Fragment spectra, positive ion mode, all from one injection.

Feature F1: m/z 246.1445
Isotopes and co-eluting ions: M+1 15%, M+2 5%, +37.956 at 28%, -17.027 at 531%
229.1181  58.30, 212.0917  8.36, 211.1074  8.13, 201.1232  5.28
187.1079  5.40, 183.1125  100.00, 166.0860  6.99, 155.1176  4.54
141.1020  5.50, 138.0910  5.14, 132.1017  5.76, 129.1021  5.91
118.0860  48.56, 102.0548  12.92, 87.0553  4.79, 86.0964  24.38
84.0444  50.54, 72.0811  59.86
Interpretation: Ion formula C10H20N3O4+; adduct and structure open. Estimated probability 1.00. It comes off at 96 s. CE 30.
Peaks:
m/z 229.1181 C10H17N2O4+
m/z 211.1074 C10H15N2O3+
m/z 201.1232 C9H17N2O3+
m/z 187.1079 C8H15N2O3+
m/z 183.1125 C9H15N2O2+
m/z 166.0860 C9H12NO2+
m/z 155.1176 C8H15N2O+
m/z 141.1020 C7H13N2O+
m/z 138.0910 C8H12NO+
m/z 132.1017 C6H14NO2+
m/z 129.1021 C6H13N2O+
m/z 118.0860 C5H12NO2+
m/z 102.0548 C4H8NO2+
m/z 87.0553 C3H7N2O+
m/z 86.0964 C5H12N+
m/z 84.0444 C4H6NO+
m/z 72.0811 C4H10N+

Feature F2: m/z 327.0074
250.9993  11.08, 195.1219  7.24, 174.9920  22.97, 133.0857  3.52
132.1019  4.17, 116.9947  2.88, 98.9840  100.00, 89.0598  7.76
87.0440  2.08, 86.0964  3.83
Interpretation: Ion formula probably C9H19Cl3O4P+. Estimated probability 0.80. It comes off at 99 s. CE 30.
Candidates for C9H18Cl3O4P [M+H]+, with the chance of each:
Tris(2-chloropropyl) phosphate, CC(Cl)COP(=O)(OCC(C)Cl)OCC(C)Cl 19%
Tris(1-chloro-2-propyl)phosphate, CC(CCl)OP(=O)(OC(C)CCl)OC(C)CCl 17%
bis(1-chloropropan-2-yl) 2-chloropropyl phosphate, CC(Cl)COP(=O)(OC(C)CCl)OC(C)CCl 6%
1-chloropropan-2-yl bis(2-chloropropyl) phosphate, CC(Cl)COP(=O)(OCC(C)Cl)OC(C)CCl 4%
Tris(3-chloropropyl) phosphate, O=P(OCCCCl)(OCCCCl)OCCCCl 4%
not listed 50%

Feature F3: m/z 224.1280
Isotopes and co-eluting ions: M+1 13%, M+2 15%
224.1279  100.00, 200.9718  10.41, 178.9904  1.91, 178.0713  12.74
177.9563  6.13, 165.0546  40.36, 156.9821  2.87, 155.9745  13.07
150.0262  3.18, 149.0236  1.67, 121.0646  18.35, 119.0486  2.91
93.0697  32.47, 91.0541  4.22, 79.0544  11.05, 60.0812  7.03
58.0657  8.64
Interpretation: Ion formula C12H18NO3+; adduct and structure open. Estimated probability 1.00. It comes off at 119 s. CE 30.
Peaks:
m/z 224.1279 C12H18NO3+ (precursor)
m/z 165.0546 C9H9O3+
m/z 121.0646 C8H9O+
m/z 119.0486 C8H7O+
m/z 93.0697 C7H9+
m/z 91.0541 C7H7+
m/z 79.0544 C6H7+
m/z 60.0812 C3H10N+
m/z 58.0657 C3H8N+

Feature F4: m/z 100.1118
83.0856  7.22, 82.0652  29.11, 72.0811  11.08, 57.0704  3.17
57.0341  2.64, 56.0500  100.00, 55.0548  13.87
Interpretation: Ion C6H14N+, likely [M+H]+ of C6H13N; structure open. Estimated probability 1.00. It comes off at 145 s. CE 30.
Candidates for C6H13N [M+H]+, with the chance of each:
Cyclohexylamine, NC1CCCCC1 21%
4-Methylpiperidine, CC1CCNCC1 8%
Hexamethyleneimine, C1CCCNCC1 3%
not listed 68%
Peaks:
m/z 83.0856 C6H11+
m/z 72.0811 C4H10N+
m/z 56.0500 C3H6N+
m/z 55.0548 C4H7+

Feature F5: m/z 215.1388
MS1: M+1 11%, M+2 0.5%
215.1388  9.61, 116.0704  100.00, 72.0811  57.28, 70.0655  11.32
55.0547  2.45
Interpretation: Level 2: Valylproline | C10H18N2O3 | [M+H]+ | CC(C)C(N)C(=O)N1CCCC1C(=O)O Stereochemistry is not determined. It comes off at 149 s. CE 30.
Peaks:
m/z 215.1388 C10H19N2O3+ (precursor)
m/z 116.0704 C5H10NO2+
m/z 72.0811 C4H10N+ valine immonium
m/z 70.0655 C4H8N+ pyrrolinium (proline/pyrrolidine immonium)
m/z 55.0547 C4H7+

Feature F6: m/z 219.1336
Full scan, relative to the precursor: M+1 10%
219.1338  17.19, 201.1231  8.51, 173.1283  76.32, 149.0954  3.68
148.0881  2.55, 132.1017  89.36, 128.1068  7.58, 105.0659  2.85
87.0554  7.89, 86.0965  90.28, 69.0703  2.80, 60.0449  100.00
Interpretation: Serylleucine, C9H18N2O4, [M+H]+, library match (level 2). SMILES C(O)C(N)C(=O)NC(CC(C)C)C(=O)O No standard was run, so an isomer is possible. It comes off at 161 s. CE 30.
Peaks:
m/z 219.1338 C9H19N2O4+ (precursor)
m/z 201.1231 C9H17N2O3+
m/z 173.1283 C8H17N2O2+
m/z 132.1017 C6H14NO2+
m/z 128.1068 C7H14NO+
m/z 105.0659 C3H9N2O2+
m/z 87.0554 C3H7N2O+
m/z 86.0965 C5H12N+
m/z 69.0703 C5H9+
m/z 60.0449 C2H6NO+

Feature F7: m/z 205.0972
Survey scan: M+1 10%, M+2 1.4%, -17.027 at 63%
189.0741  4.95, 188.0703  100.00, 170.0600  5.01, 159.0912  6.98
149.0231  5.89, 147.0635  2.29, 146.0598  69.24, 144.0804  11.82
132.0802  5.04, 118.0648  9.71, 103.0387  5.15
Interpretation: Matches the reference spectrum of Tryptophan. Formula C11H12N2O2, ion [M+H]+, structure c1ccc2c(CC(N)C(=O)O)c[nH]c2c1. The isomer O=C(O)CNCc1c[nH]c2ccccc12 fits about as well. It comes off at 169 s. CE 30.
Peaks:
m/z 188.0703 C11H10NO2+
m/z 170.0600 C11H8NO+
m/z 159.0912 C10H11N2+
m/z 146.0598 C9H8NO+
m/z 144.0804 C10H10N+
m/z 132.0802 C9H10N+
m/z 118.0648 C8H8N+

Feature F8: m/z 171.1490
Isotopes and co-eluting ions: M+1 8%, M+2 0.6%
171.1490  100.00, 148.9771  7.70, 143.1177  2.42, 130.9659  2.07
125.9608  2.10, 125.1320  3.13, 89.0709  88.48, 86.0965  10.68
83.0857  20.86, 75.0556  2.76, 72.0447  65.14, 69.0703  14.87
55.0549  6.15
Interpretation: Ion C9H19N2O+, likely [M+H]+ of C9H18N2O; structure open. Estimated probability 0.88. It comes off at 184 s. CE 30.
Candidates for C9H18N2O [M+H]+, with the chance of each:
3-Cyclohexyl-1,1-dimethylurea, CN(C)C(=O)NC1CCCCC1 27%
not listed 73%
Peaks:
m/z 171.1490 C9H19N2O+ (precursor)
m/z 89.0709 C3H9N2O+
m/z 86.0965 C5H12N+
m/z 83.0857 C6H11+
m/z 72.0447 C3H6NO+
m/z 69.0703 C5H9+
m/z 55.0549 C4H7+

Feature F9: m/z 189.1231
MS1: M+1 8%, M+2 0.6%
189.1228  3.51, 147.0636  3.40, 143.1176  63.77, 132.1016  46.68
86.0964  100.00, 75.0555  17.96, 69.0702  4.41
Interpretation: Ion C8H17N2O3+, likely [M+H]+ of C8H16N2O3; structure open. Estimated probability 0.97. It comes off at 184 s. CE 30.
Candidates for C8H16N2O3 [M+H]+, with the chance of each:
Gly-Ile, CCC(C)C(NC(=O)CN)C(=O)O 16%
Gly-Leu, CC(C)CC(NC(=O)CN)C(=O)O 12%
not listed 72%
Peaks:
m/z 189.1228 C8H17N2O3+ (precursor)
m/z 143.1176 C7H15N2O+
m/z 132.1016 C6H14NO2+
m/z 86.0964 C5H12N+
m/z 75.0555 C2H7N2O+
m/z 69.0702 C5H9+

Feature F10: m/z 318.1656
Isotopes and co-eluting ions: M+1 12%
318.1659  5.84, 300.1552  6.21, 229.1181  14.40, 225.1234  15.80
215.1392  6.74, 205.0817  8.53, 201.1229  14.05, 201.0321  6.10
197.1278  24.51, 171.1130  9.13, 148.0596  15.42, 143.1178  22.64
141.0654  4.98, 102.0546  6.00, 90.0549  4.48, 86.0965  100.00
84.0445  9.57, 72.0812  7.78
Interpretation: Ion C13H24N3O6+, likely [M+H]+ of C13H23N3O6; structure open. Estimated probability 0.95. It comes off at 185 s. CE 30.
Candidates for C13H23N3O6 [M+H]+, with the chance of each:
Leu-Gly-Glu, CC(C)CC(N)C(=O)NCC(=O)NC(CCC(=O)O)C(=O)O 9%
Ile-Gly-Glu, CCC(C)C(N)C(=O)NCC(=O)NC(CCC(=O)O)C(=O)O 4%
not listed 87%
Peaks:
m/z 318.1659 C13H24N3O6+ (precursor)
m/z 300.1552 C13H22N3O5+
m/z 229.1181 C10H17N2O4+
m/z 225.1234 C11H17N2O3+
m/z 215.1392 C10H19N2O3+
m/z 205.0817 C7H13N2O5+
m/z 201.1229 C9H17N2O3+
m/z 197.1278 C10H17N2O2+
m/z 171.1130 C8H15N2O2+
m/z 148.0596 C5H10NO4+
m/z 143.1178 C7H15N2O+
m/z 141.0654 C6H9N2O2+
m/z 102.0546 C4H8NO2+
m/z 90.0549 C3H8NO2+
m/z 86.0965 C5H12N+
m/z 84.0445 C4H6NO+
m/z 72.0812 C4H10N+

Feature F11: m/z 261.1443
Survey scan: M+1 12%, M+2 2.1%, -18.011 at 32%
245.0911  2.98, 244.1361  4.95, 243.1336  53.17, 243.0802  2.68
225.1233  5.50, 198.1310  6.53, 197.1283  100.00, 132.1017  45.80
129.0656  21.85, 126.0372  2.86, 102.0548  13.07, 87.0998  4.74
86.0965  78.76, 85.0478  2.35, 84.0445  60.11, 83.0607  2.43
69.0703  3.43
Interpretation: Ion C11H21N2O5+, likely [M+H]+ of C11H20N2O5; structure open. Estimated probability 0.99. It comes off at 189 s. CE 30.
Candidates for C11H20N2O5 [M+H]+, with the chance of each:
glutamylisoleucine, CCC(C)C(NC(=O)C(N)CCC(=O)O)C(=O)O 43%
Glu-Leu, CC(C)CC(NC(=O)C(N)CCC(=O)O)C(=O)O 3%
gamma-Glu-Ile, CCC(C)C(NC(=O)CCC(N)C(=O)O)C(=O)O 3%
not listed 51%
Peaks:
m/z 243.1336 C11H19N2O4+
m/z 225.1233 C11H17N2O3+
m/z 197.1283 C10H17N2O2+
m/z 132.1017 C6H14NO2+
m/z 129.0656 C5H9N2O2+
m/z 102.0548 C4H8NO2+
m/z 86.0965 C5H12N+
m/z 84.0445 C4H6NO+

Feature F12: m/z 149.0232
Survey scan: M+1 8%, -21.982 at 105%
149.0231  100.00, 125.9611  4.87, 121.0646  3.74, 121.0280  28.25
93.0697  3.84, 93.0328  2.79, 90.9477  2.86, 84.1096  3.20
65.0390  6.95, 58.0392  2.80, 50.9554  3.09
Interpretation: Ion formula C8H5O3+; adduct and structure open. Estimated probability 0.99. It comes off at 190 s. CE 30.
Peaks:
m/z 149.0231 C8H5O3+ (precursor)
m/z 121.0280 C7H5O2+
m/z 93.0328 C6H5O+
m/z 65.0390 C5H5+

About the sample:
Acquired on: Thermo Scientific Q Exactive Plus
